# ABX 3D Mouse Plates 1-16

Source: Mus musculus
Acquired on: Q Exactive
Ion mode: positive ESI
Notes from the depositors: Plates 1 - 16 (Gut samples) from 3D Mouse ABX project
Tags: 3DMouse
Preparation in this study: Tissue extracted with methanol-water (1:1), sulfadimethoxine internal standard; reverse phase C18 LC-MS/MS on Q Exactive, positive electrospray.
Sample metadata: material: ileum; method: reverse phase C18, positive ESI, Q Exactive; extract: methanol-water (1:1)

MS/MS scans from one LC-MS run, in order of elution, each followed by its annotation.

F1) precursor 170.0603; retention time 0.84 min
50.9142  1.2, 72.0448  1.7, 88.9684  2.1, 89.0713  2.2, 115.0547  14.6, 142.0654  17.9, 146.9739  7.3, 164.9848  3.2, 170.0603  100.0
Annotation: Composition C11H8NO+; not identified further.
Candidates for C11H9NO2 [M+H-H2O]+, with the chance of each: Indoleacrylic acid, O=C(O)C=Cc1c[nH]c2ccccc12, p=38%; 3-amino-2-naphthoic acid, Nc1cc2ccccc2cc1C(=O)O, p=6%; other, p=56%
Peak assignments: m/z 170.0603 C11H8NO+ (precursor); m/z 142.0654 C10H8N+ (CO lost); m/z 115.0547 C9H7+ (C2HNO lost)

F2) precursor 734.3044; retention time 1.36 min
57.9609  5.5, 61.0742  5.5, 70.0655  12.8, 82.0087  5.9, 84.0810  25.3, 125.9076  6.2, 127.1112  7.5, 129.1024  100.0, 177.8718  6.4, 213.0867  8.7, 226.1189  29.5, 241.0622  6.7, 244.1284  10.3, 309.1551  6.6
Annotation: Composition C29H48N7O13S+; not identified further. Class: Polypeptides.
Peak assignments: m/z 226.1189 C10H16N3O3+; m/z 213.0867 C9H13N2O4+; m/z 129.1024 C6H13N2O+; m/z 127.1112 C8H15O+; m/z 84.0810 C5H10N+; m/z 70.0655 C4H8N+

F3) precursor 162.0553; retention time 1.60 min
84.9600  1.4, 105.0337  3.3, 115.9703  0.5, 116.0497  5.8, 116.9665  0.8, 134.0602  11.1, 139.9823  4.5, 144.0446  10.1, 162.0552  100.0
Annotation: Ion C9H8NO2+, likely [M+H]+ of C9H7NO2; structure open.
Peak assignments: m/z 162.0552 C9H8NO2+ (precursor); m/z 144.0446 C9H6NO+ (H2O lost); m/z 134.0602 C8H8NO+ (CO lost); m/z 116.0497 C8H6N+ (CH2O2 lost); m/z 105.0337 C7H5O+ (C2H3NO lost)

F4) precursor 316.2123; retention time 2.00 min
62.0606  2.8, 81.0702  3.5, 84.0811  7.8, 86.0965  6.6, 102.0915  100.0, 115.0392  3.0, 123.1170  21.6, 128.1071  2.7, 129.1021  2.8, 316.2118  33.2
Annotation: Ion C16H30NO5+, likely [M+H]+ of C16H29NO5; structure open. Class: Fatty Acyls.
Candidates for C16H29NO5 [M+H]+, with the chance of each: COC(=O)CCC(=O)OCCN1C(C)(C)CC(O)CC1(C)C, p=10%; CC1(C)CC(OC(=O)CCCC(=O)O)CC(C)(C)N1CCO (in silico), p=4%; COC(=O)CCC(=O)OC1CC(C)(C)N(CCO)C(C)(C)C1 (in silico), p=4%; other, p=82%
Peak assignments: m/z 316.2118 C16H30NO5+ (precursor); m/z 123.1170 C9H15+; m/z 102.0915 C5H12NO+; m/z 86.0965 C5H12N+; m/z 84.0811 C5H10N+

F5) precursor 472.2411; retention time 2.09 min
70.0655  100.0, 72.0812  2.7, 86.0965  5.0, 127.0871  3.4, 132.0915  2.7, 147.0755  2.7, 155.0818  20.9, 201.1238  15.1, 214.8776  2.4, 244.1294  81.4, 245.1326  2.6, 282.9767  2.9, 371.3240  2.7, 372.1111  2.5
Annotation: Composition C20H34N5O8+; not identified further. Class: Polypeptides.
Peak assignments: m/z 244.1294 C10H18N3O4+; m/z 201.1238 C9H17N2O3+; m/z 155.0818 C7H11N2O2+; m/z 86.0965 C5H12N+; m/z 70.0655 C4H8N+

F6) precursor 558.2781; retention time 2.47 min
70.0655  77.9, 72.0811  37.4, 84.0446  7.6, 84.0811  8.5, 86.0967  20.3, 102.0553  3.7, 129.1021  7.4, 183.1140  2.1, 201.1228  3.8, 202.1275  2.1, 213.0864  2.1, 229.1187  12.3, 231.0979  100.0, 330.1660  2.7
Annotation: Composition C24H40N5O10+; not identified further.
Peak assignments: m/z 231.0979 C9H15N2O5+; m/z 229.1187 C10H17N2O4+; m/z 129.1021 C6H13N2O+; m/z 86.0967 C5H12N+; m/z 84.0811 C5H10N+; m/z 84.0446 C4H6NO+; m/z 72.0811 C4H10N+; m/z 70.0655 C4H8N+

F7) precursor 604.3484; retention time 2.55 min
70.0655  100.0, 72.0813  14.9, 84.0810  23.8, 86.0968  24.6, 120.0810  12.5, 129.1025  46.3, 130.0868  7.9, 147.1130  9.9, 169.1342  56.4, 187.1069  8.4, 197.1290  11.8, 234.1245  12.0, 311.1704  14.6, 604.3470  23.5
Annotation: Ion C29H46N7O7+, likely [M+H]+ of C29H45N7O7; structure open. Class: Polypeptides.
Candidates for C29H45N7O7 [M+H]+, with the chance of each: CC(C)C(NC(=O)C1CCCN1)C(=O)NC(CC(N)=O)C(=O)NC(Cc1ccccc1)C(=O)NC(CCCCN)C(=O)O (in silico), p=19%; other, p=81%
Peak assignments: m/z 604.3470 C29H46N7O7+ (precursor); m/z 234.1245 C12H16N3O2+; m/z 197.1290 C10H17N2O2+; m/z 169.1342 C9H17N2O+; m/z 147.1130 C6H15N2O2+; m/z 130.0868 C6H12NO2+; m/z 129.1025 C6H13N2O+; m/z 120.0810 C8H10N+; m/z 86.0968 C5H12N+; m/z 84.0810 C5H10N+; m/z 72.0813 C4H10N+; m/z 70.0655 C4H8N+

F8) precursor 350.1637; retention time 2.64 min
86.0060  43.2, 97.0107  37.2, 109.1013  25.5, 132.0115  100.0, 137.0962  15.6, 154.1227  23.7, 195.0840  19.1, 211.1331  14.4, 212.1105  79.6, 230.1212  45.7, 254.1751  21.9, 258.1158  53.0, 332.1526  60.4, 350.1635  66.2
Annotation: Ion C15H28NO6S+, likely [M+H]+ of C15H27NO6S; structure open.
Candidates for C15H27NO6S [M+H]+, with the chance of each: O=C(CCCCCCCC1NC(C(=O)O)CS1)OCC(O)CO (in silico), p=21%; other, p=79%
Peak assignments: m/z 350.1635 C15H28NO6S+ (precursor); m/z 332.1526 C15H26NO5S+ (H2O lost); m/z 258.1158 C12H20NO3S+ (C3H8O3 lost); m/z 254.1751 C14H24NO3+ (CH4O3S lost); m/z 230.1212 C11H20NO2S+; m/z 212.1105 C11H18NOS+; m/z 211.1331 C12H19O3+; m/z 154.1227 C9H16NO+; m/z 137.0962 C9H13O+; m/z 132.0115 C4H6NO2S+; m/z 109.1013 C8H13+; m/z 97.0107 C5H5S+; m/z 86.0060 C3H4NS+

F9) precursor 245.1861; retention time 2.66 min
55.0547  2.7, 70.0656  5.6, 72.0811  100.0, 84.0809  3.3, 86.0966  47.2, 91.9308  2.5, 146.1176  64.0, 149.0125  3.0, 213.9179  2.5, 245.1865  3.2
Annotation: Ion C12H25N2O3+, likely [M+H]+ of C12H24N2O3; structure open. Class: Carboxylic acids and derivatives.
Peak assignments: m/z 245.1865 C12H25N2O3+ (precursor); m/z 146.1176 C7H16NO2+ (C5H9NO lost); m/z 86.0966 C5H12N+; m/z 72.0811 C4H10N+; m/z 70.0656 C4H8N+

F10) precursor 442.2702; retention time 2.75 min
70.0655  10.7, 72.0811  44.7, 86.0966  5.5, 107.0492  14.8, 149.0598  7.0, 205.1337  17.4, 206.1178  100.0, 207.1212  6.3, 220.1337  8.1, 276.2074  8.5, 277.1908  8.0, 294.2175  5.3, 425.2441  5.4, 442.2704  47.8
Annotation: Ion C25H36N3O4+, likely [M+H]+ of C25H35N3O4; structure open. Class: Phenols.
Candidates for C25H35N3O4 [M+H]+, with the chance of each: NCCCCN(CCCNC(=O)CCc1ccc(O)cc1)C(=O)CCc1ccc(O)cc1 (in silico), p=17%; O=C(CCc1ccc(O)cc1)NCCCCNCCCNC(=O)CCc1ccc(O)cc1 (in silico), p=3%; other, p=80%
Peak assignments: m/z 442.2704 C25H36N3O4+ (precursor); m/z 425.2441 C25H33N2O4+ (NH3 lost); m/z 294.2175 C16H28N3O2+; m/z 277.1908 C16H25N2O2+; m/z 276.2074 C16H26N3O+; m/z 220.1337 C13H18NO2+; m/z 206.1178 C12H16NO2+; m/z 205.1337 C12H17N2O+; m/z 149.0598 C9H9O2+; m/z 107.0492 C7H7O+; m/z 86.0966 C5H12N+; m/z 72.0811 C4H10N+; m/z 70.0655 C4H8N+

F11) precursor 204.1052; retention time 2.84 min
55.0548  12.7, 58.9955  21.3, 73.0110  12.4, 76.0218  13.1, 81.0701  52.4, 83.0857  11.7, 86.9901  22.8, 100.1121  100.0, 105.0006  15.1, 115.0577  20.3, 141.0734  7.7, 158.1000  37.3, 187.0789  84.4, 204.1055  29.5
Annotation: Composition C9H18NO2S+; not identified further. Class: Carboxylic acids and derivatives.
Peak assignments: m/z 204.1055 C9H18NO2S+ (precursor); m/z 187.0789 C9H15O2S+ (NH3 lost); m/z 158.1000 C8H16NS+ (CH2O2 lost); m/z 141.0734 C8H13S+ (CH5NO2 lost); m/z 115.0577 C6H11S+ (C3H7NO2 lost); m/z 105.0006 C3H5O2S+ (C6H13N lost); m/z 100.1121 C6H14N+; m/z 86.9901 C3H3OS+; m/z 83.0857 C6H11+; m/z 81.0701 C6H9+; m/z 76.0218 C2H6NS+; m/z 73.0110 C3H5S+; m/z 58.9955 C2H3S+; m/z 55.0548 C4H7+

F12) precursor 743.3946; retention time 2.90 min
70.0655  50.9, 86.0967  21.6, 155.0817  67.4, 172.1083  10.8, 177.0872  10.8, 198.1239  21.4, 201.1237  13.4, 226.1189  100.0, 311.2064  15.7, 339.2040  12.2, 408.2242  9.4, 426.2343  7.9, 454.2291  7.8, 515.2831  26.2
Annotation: Ion C32H55N8O12+, likely [M+H]+ of C32H54N8O12; structure open.
Peak assignments: m/z 311.2064 C14H31O7+; m/z 226.1189 C10H16N3O3+; m/z 201.1237 C9H17N2O3+; m/z 198.1239 C9H16N3O2+; m/z 177.0872 C6H13N2O4+; m/z 172.1083 C7H14N3O2+; m/z 155.0817 C7H11N2O2+; m/z 86.0967 C5H12N+; m/z 70.0655 C4H8N+

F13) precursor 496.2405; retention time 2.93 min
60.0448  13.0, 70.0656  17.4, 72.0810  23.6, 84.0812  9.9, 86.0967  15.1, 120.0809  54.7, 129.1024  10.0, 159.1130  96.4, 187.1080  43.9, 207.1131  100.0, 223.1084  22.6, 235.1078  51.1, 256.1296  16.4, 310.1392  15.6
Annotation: Ion C22H34N5O8+, likely [M+H]+ of C22H33N5O8; structure open. Class: Polypeptides.
Candidates for C22H33N5O8 [M+H]+, with the chance of each: CC(C)C(NC(=O)C(N)CO)C(=O)NC(CO)C(=O)NC(Cc1ccccc1)C(=O)NCC(=O)O (in silico), p=22%; other, p=78%
Peak assignments: m/z 310.1392 C14H20N3O5+; m/z 256.1296 C11H18N3O4+; m/z 235.1078 C12H15N2O3+; m/z 223.1084 C11H15N2O3+; m/z 207.1131 C11H15N2O2+; m/z 187.1080 C8H15N2O3+; m/z 159.1130 C7H15N2O2+; m/z 129.1024 C6H13N2O+; m/z 120.0809 C8H10N+; m/z 86.0967 C5H12N+; m/z 84.0812 C5H10N+; m/z 72.0810 C4H10N+; m/z 70.0656 C4H8N+; m/z 60.0448 C2H6NO+

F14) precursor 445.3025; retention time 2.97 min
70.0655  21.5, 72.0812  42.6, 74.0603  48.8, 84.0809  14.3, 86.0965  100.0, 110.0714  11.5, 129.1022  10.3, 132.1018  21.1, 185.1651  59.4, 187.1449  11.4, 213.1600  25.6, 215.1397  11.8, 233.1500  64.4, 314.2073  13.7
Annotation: Ion C21H41N4O6+, likely [M+H]+ of C21H40N4O6; structure open.
Peak assignments: m/z 314.2073 C15H28N3O4+; m/z 233.1500 C10H21N2O4+; m/z 215.1397 C10H19N2O3+; m/z 213.1600 C11H21N2O2+; m/z 187.1449 C9H19N2O2+; m/z 185.1651 C10H21N2O+; m/z 132.1018 C6H14NO2+; m/z 129.1022 C6H13N2O+; m/z 110.0714 C5H8N3+; m/z 86.0965 C5H12N+; m/z 84.0809 C5H10N+; m/z 74.0603 C3H8NO+; m/z 72.0812 C4H10N+; m/z 70.0655 C4H8N+

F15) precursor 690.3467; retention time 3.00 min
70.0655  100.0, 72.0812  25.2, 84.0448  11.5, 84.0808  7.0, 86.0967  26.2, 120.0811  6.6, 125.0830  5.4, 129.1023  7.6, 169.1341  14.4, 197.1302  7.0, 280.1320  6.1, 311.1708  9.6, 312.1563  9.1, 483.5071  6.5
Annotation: Ion C32H48N7O10+, likely [M+H]+ of C32H47N7O10; structure open. Class: Carboxylic acids and derivatives.
Candidates for C32H47N7O10 [M+H]+, with the chance of each: CC(C)C(N)C(=O)NC(CC(=O)O)C(=O)N1CCCC1C(=O)NC(C(=O)NC(CC(N)=O)C(=O)NC(Cc1ccccc1)C(=O)O)C(C)C (in silico), p=15%; other, p=85%
Peak assignments: m/z 169.1341 C9H17N2O+; m/z 129.1023 C6H13N2O+; m/z 125.0830 C5H9N4+; m/z 120.0811 C8H10N+; m/z 86.0967 C5H12N+; m/z 84.0808 C5H10N+; m/z 84.0448 C4H6NO+; m/z 72.0812 C4H10N+; m/z 70.0655 C4H8N+

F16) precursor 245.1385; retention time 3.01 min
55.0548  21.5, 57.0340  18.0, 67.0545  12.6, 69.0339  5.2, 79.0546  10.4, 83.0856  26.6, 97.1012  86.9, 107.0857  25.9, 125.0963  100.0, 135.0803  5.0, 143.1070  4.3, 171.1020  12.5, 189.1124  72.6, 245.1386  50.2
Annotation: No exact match. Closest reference: Diethyl 2-methyl-3-oxosuccinate, CCOC(=O)C(=O)C(C)C(=O)OCC ([M+H]+ 203.0914), shifted by +42.0470 (+C3H6). Likely C12H20O5, observed as [M+H]+. The formula is firmer than the structure.
Peak assignments: m/z 245.1386 C12H21O5+ (precursor); m/z 189.1124 C9H17O4+ (C3H4O lost); m/z 171.1020 C9H15O3+ (C3H6O2 lost); m/z 135.0803 C9H11O+; m/z 125.0963 C8H13O+; m/z 107.0857 C8H11+; m/z 97.1012 C7H13+; m/z 83.0856 C6H11+; m/z 79.0546 C6H7+; m/z 69.0339 C4H5O+; m/z 67.0545 C5H7+; m/z 57.0340 C3H5O+; m/z 55.0548 C4H7+

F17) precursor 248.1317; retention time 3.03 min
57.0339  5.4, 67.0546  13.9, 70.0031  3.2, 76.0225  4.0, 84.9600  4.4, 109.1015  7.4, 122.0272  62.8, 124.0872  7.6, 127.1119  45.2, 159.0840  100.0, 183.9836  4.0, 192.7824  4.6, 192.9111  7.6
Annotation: Ion C11H22NO3S+, likely [M+H]+ of C11H21NO3S; structure open. Class: Carboxylic acids and derivatives.
Candidates for C11H21NO3S [M+H]+, with the chance of each: CCCCCC(=O)CCSCC(N)C(=O)O (in silico), p=10%; other, p=90%
Peak assignments: m/z 159.0840 C8H15OS+ (C3H7NO2 lost); m/z 127.1119 C8H15O+; m/z 122.0272 C3H8NO2S+; m/z 109.1015 C8H13+; m/z 67.0546 C5H7+; m/z 57.0339 C3H5O+

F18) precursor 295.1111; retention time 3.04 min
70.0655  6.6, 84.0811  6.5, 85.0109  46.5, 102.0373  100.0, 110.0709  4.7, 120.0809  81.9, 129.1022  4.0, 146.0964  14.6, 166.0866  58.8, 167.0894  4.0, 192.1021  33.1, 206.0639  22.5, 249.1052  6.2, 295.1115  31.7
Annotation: Ion C14H19N2O3S+, likely [M+H]+ of C14H18N2O3S; structure open. Class: Carboxylic acids and derivatives.
Candidates for C14H18N2O3S [M+H]+, with the chance of each: CC1NC(C(=O)NC(Cc2ccccc2)C(=O)O)CS1, p=20%; other, p=80%
Peak assignments: m/z 295.1115 C14H19N2O3S+ (precursor); m/z 249.1052 C13H17N2OS+ (CH2O2 lost); m/z 206.0639 C11H12NOS+ (C3H7NO2 lost); m/z 192.1021 C11H14NO2+; m/z 166.0866 C9H12NO2+; m/z 146.0964 C10H12N+; m/z 120.0809 C8H10N+; m/z 102.0373 C4H8NS+; m/z 85.0109 C4H5S+; m/z 84.0811 C5H10N+; m/z 70.0655 C4H8N+

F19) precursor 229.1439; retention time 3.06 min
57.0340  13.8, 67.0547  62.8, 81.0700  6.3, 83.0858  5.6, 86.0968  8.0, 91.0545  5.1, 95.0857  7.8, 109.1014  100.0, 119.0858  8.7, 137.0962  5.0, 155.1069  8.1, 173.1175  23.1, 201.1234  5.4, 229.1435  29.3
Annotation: Ion C12H21O4+, likely [M+H]+ of C12H20O4; structure open.
Peak assignments: m/z 229.1435 C12H21O4+ (precursor); m/z 173.1175 C9H17O3+ (C3H4O lost); m/z 155.1069 C9H15O2+ (C3H6O2 lost); m/z 137.0962 C9H13O+ (C3H8O3 lost); m/z 119.0858 C9H11+; m/z 109.1014 C8H13+; m/z 95.0857 C7H11+; m/z 91.0545 C7H7+; m/z 83.0858 C6H11+; m/z 81.0700 C6H9+; m/z 67.0547 C5H7+; m/z 57.0340 C3H5O+

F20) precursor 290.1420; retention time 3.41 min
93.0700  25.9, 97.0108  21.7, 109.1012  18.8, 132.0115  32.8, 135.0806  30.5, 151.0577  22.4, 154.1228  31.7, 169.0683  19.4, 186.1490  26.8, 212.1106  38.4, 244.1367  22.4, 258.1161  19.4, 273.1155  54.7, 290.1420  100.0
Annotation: Ion C13H24NO4S+, likely [M+H]+ of C13H23NO4S; structure open. Class: Carboxylic acids and derivatives.
Candidates for C13H23NO4S [M+H]+, with the chance of each: COC(=O)CCCCCCCC1NC(C(=O)O)CS1 (in silico), p=19%; other, p=81%
Peak assignments: m/z 290.1420 C13H24NO4S+ (precursor); m/z 273.1155 C13H21O4S+ (NH3 lost); m/z 258.1161 C12H20NO3S+ (CH4O lost); m/z 244.1367 C12H22NO2S+ (CH2O2 lost); m/z 212.1106 C11H18NOS+ (C2H6O3 lost); m/z 186.1490 C10H20NO2+; m/z 169.0683 C9H13OS+; m/z 154.1228 C9H16NO+; m/z 151.0577 C9H11S+; m/z 135.0806 C9H11O+; m/z 132.0115 C4H6NO2S+; m/z 109.1012 C8H13+; m/z 97.0108 C5H5S+; m/z 93.0700 C7H9+

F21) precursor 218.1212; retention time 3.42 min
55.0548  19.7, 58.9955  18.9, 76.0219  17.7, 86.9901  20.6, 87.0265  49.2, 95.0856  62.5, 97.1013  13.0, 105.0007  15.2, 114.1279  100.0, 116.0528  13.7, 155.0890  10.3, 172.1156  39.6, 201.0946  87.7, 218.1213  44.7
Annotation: Ion C10H20NO2S+, likely [M+H]+ of C10H19NO2S; structure open. Class: Carboxylic acids and derivatives.
Candidates for C10H19NO2S [M+H]+, with the chance of each: 2-hexyl-1,3-thiazolidine-4-carboxylic acid, CCCCCCC1NC(C(=O)O)CS1, p=38%; other, p=62%
Peak assignments: m/z 218.1213 C10H20NO2S+ (precursor); m/z 201.0946 C10H17O2S+ (NH3 lost); m/z 172.1156 C9H18NS+ (CH2O2 lost); m/z 155.0890 C9H15S+ (CH5NO2 lost); m/z 116.0528 C5H10NS+; m/z 114.1279 C7H16N+; m/z 105.0007 C3H5O2S+; m/z 97.1013 C7H13+; m/z 95.0856 C7H11+; m/z 87.0265 C4H7S+; m/z 86.9901 C3H3OS+; m/z 76.0219 C2H6NS+; m/z 58.9955 C2H3S+; m/z 55.0548 C4H7+

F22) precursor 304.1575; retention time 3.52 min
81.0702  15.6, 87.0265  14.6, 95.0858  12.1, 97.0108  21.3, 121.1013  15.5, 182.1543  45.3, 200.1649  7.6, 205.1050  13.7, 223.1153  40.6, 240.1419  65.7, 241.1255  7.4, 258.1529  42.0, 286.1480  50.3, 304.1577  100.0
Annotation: Ion C14H26NO4S+, likely [M+H]+ of C14H25NO4S; structure open. Class: Carboxylic acids and derivatives.
Candidates for C14H25NO4S [M+H]+, with the chance of each: O=C(O)CCCCCCCCCC1NC(C(=O)O)CS1 (in silico), p=15%; other, p=85%
Peak assignments: m/z 304.1577 C14H26NO4S+ (precursor); m/z 286.1480 C14H24NO3S+ (H2O lost); m/z 258.1529 C13H24NO2S+ (CH2O2 lost); m/z 241.1255 C13H21O2S+ (CH5NO2 lost); m/z 240.1419 C13H22NOS+ (CH2O2 + H2O lost); m/z 223.1153 C13H19OS+ (CH7NO3 lost); m/z 205.1050 C13H17S+ (CH9NO4 lost); m/z 200.1649 C11H22NO2+; m/z 182.1543 C11H20NO+; m/z 121.1013 C9H13+; m/z 97.0108 C5H5S+; m/z 95.0858 C7H11+; m/z 87.0265 C4H7S+; m/z 81.0702 C6H9+

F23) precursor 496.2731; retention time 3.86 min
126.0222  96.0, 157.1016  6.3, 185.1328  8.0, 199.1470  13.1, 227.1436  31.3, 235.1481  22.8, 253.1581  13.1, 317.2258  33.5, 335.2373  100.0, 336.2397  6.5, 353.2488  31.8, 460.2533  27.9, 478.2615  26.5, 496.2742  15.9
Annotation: Composition C26H42NO6S+; not identified further. Class: Steroids and steroid derivatives.
Peak assignments: m/z 496.2742 C26H42NO6S+ (precursor); m/z 478.2615 C26H40NO5S+ (H2O lost); m/z 460.2533 C26H38NO4S+ (2 H2O lost); m/z 353.2488 C24H33O2+; m/z 335.2373 C24H31O+; m/z 317.2258 C24H29+; m/z 253.1581 C18H21O+; m/z 235.1481 C18H19+; m/z 227.1436 C16H19O+; m/z 185.1328 C14H17+; m/z 157.1016 C12H13+; m/z 126.0222 C2H8NO3S+

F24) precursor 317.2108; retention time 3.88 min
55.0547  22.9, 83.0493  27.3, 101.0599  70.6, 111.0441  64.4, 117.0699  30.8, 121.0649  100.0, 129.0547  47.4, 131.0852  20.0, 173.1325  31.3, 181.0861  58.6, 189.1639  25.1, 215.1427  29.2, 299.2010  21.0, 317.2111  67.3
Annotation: Composition C20H29O3+; not identified further.
Peak assignments: m/z 317.2111 C20H29O3+ (precursor); m/z 299.2010 C20H27O2+ (H2O lost); m/z 215.1427 C15H19O+; m/z 189.1639 C14H21+; m/z 181.0861 C10H13O3+; m/z 173.1325 C13H17+; m/z 131.0852 C10H11+; m/z 129.0547 C6H9O3+; m/z 121.0649 C8H9O+; m/z 117.0699 C9H9+; m/z 111.0441 C6H7O2+; m/z 101.0599 C5H9O2+; m/z 83.0493 C5H7O+; m/z 55.0547 C4H7+

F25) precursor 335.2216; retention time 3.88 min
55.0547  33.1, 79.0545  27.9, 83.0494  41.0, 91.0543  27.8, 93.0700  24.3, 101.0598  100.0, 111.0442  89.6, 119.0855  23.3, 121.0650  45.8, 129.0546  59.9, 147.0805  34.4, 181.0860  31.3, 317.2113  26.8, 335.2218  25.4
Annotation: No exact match. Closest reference: 6,15-diketo-13,14-dihydroprostaglandinf1alpha, CCCCCC(=O)CCC1C(O)CC(O)C1CC(=O)CCCCC(=O)O ([M+H-H2O]+ 353.2323), shifted by -18.0106 (-H2O). Ion formula C20H31O4+. The scaffold is a hypothesis.
Peak assignments: m/z 335.2218 C20H31O4+ (precursor); m/z 317.2113 C20H29O3+ (H2O lost); m/z 129.0546 C6H9O3+; m/z 119.0855 C9H11+; m/z 111.0442 C6H7O2+; m/z 101.0598 C5H9O2+; m/z 93.0700 C7H9+; m/z 91.0543 C7H7+; m/z 83.0494 C5H7O+; m/z 79.0545 C6H7+; m/z 55.0547 C4H7+

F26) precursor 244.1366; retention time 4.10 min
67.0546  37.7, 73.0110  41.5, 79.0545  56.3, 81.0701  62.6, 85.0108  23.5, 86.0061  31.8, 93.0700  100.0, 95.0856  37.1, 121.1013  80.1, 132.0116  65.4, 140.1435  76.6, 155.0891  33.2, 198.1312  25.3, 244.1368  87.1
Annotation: Composition C12H22NO2S+; not identified further. Class: Carboxylic acids and derivatives.
Peak assignments: m/z 244.1368 C12H22NO2S+ (precursor); m/z 198.1312 C11H20NS+ (CH2O2 lost); m/z 155.0891 C9H15S+ (C3H7NO2 lost); m/z 140.1435 C9H18N+; m/z 132.0116 C4H6NO2S+; m/z 121.1013 C9H13+; m/z 95.0856 C7H11+; m/z 93.0700 C7H9+; m/z 86.0061 C3H4NS+; m/z 85.0108 C4H5S+; m/z 81.0701 C6H9+; m/z 79.0545 C6H7+; m/z 73.0110 C3H5S+; m/z 67.0546 C5H7+

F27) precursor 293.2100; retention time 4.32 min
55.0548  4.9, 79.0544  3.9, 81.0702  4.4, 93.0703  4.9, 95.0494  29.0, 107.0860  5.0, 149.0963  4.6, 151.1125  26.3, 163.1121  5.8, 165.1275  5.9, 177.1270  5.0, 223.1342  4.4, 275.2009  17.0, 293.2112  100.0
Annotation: Composition C18H29O3+; not identified further.
Peak assignments: m/z 293.2112 C18H29O3+ (precursor); m/z 275.2009 C18H27O2+ (H2O lost); m/z 177.1270 C12H17O+; m/z 165.1275 C11H17O+; m/z 163.1121 C11H15O+; m/z 151.1125 C10H15O+; m/z 149.0963 C10H13O+; m/z 107.0860 C8H11+; m/z 95.0494 C6H7O+; m/z 93.0703 C7H9+; m/z 81.0702 C6H9+; m/z 79.0544 C6H7+; m/z 55.0548 C4H7+

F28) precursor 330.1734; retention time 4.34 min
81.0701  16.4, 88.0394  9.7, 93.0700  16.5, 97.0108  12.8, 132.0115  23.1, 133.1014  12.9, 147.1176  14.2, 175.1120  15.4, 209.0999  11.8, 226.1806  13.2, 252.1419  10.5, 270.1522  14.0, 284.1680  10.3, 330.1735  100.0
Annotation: Best ion formula, uncertain: C16H28NO4S+.
Candidates for C16H27NO4S [M+H]+, with the chance of each: COC(=O)CCCCCCC=CCCC1NC(C(=O)O)CS1 (in silico), p=11%; other, p=89%
Peak assignments: m/z 330.1735 C16H28NO4S+ (precursor); m/z 284.1680 C15H26NO2S+ (CH2O2 lost); m/z 270.1522 C14H24NO2S+ (C2H4O2 lost); m/z 252.1419 C14H22NOS+ (C2H6O3 lost); m/z 226.1806 C13H24NO2+; m/z 209.0999 C12H17OS+; m/z 175.1120 C12H15O+; m/z 147.1176 C11H15+; m/z 133.1014 C10H13+; m/z 132.0115 C4H6NO2S+; m/z 97.0108 C5H5S+; m/z 93.0700 C7H9+; m/z 88.0394 C3H6NO2+; m/z 81.0701 C6H9+

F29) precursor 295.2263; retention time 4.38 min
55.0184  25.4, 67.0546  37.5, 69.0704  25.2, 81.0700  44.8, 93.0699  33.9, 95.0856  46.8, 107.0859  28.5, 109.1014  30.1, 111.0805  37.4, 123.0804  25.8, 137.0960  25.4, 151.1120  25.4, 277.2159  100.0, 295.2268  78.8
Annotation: Composition C18H31O3+; not identified further.
Peak assignments: m/z 295.2268 C18H31O3+ (precursor); m/z 277.2159 C18H29O2+ (H2O lost); m/z 151.1120 C10H15O+; m/z 137.0960 C9H13O+; m/z 123.0804 C8H11O+; m/z 111.0805 C7H11O+; m/z 109.1014 C8H13+; m/z 107.0859 C8H11+; m/z 95.0856 C7H11+; m/z 93.0699 C7H9+; m/z 81.0700 C6H9+; m/z 69.0704 C5H9+; m/z 67.0546 C5H7+; m/z 55.0184 C3H3O+

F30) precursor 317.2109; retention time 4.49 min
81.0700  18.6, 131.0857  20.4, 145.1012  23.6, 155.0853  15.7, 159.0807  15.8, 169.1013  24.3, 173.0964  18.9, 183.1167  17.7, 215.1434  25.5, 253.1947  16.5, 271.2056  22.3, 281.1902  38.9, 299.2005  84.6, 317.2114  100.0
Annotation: Composition C20H29O3+; not identified further.
Peak assignments: m/z 317.2114 C20H29O3+ (precursor); m/z 299.2005 C20H27O2+ (H2O lost); m/z 281.1902 C20H25O+ (2 H2O lost); m/z 271.2056 C19H27O+ (CH2O2 lost); m/z 253.1947 C19H25+ (CH2O2 + H2O lost); m/z 215.1434 C15H19O+; m/z 183.1167 C14H15+; m/z 173.0964 C12H13O+; m/z 169.1013 C13H13+; m/z 159.0807 C11H11O+; m/z 155.0853 C12H11+; m/z 145.1012 C11H13+; m/z 131.0857 C10H11+; m/z 81.0700 C6H9+

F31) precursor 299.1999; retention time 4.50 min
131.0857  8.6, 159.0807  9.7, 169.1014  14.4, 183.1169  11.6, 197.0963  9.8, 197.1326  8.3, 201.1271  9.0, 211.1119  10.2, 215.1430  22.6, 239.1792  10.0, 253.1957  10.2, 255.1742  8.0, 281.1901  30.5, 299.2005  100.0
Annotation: Composition C20H27O2+; not identified further.
Peak assignments: m/z 299.2005 C20H27O2+ (precursor); m/z 281.1901 C20H25O+ (H2O lost); m/z 255.1742 C18H23O+ (C2H4O lost); m/z 253.1957 C19H25+ (CH2O2 lost); m/z 239.1792 C18H23+ (C2H4O2 lost); m/z 215.1430 C15H19O+ (C5H8O lost); m/z 211.1119 C15H15O+ (C5H12O lost); m/z 201.1271 C14H17O+ (C6H10O lost); m/z 197.1326 C15H17+; m/z 197.0963 C14H13O+; m/z 183.1169 C14H15+; m/z 169.1014 C13H13+; m/z 159.0807 C11H11O+; m/z 131.0857 C10H11+

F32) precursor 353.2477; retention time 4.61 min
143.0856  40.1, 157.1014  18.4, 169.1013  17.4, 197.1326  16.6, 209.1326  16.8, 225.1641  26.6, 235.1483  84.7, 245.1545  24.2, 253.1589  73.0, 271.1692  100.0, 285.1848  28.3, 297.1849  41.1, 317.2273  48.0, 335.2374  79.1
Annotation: Composition C24H33O2+; not identified further. Class: Steroids and steroid derivatives.
Peak assignments: m/z 335.2374 C24H31O+ (H2O lost); m/z 317.2273 C24H29+ (2 H2O lost); m/z 297.1849 C20H25O2+ (C4H8 lost); m/z 285.1848 C19H25O2+ (C5H8 lost); m/z 271.1692 C18H23O2+ (C6H10 lost); m/z 253.1589 C18H21O+; m/z 245.1545 C16H21O2+; m/z 235.1483 C18H19+; m/z 225.1641 C17H21+; m/z 209.1326 C16H17+; m/z 197.1326 C15H17+; m/z 169.1013 C13H13+; m/z 157.1014 C12H13+; m/z 143.0856 C11H11+

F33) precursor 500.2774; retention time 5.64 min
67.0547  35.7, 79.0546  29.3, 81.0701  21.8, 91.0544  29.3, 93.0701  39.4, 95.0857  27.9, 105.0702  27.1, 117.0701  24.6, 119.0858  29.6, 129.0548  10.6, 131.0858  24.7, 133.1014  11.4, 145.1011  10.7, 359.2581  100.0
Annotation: Fragments are those of a lysophosphatidylethanolamine. Mass fits LPE 20:5, C25H42NO7P, as [M+H]+.
Peak assignments: m/z 359.2581 C23H35O3+; m/z 145.1011 C11H13+; m/z 133.1014 C10H13+; m/z 131.0858 C10H11+; m/z 129.0548 C6H9O3+; m/z 119.0858 C9H11+; m/z 117.0701 C9H9+; m/z 105.0702 C8H9+; m/z 95.0857 C7H11+; m/z 93.0701 C7H9+; m/z 91.0544 C7H7+; m/z 81.0701 C6H9+; m/z 79.0546 C6H7+; m/z 67.0547 C5H7+
